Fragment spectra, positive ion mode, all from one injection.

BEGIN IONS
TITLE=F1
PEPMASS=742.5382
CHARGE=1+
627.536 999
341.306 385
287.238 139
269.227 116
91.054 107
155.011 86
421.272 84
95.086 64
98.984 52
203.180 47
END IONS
Composition C41H77NO8P+; not identified further. Observed at 13.5 min.

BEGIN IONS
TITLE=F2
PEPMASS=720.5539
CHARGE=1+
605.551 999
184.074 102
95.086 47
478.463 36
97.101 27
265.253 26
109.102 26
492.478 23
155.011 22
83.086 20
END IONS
Fragment formulas: 184.074 C5H15NO4P+, 95.086 C7H11+. Composition C39H79NO8P+; not identified further. Likely class: Glycerophospholipids. Observed at 13.5 min.

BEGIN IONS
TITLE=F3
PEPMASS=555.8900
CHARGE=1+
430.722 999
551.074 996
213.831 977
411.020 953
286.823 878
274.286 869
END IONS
Not annotated. Observed at 13.6 min.

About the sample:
MS platform: Orbitrap Fusion Lumos
Run type: blank
Method: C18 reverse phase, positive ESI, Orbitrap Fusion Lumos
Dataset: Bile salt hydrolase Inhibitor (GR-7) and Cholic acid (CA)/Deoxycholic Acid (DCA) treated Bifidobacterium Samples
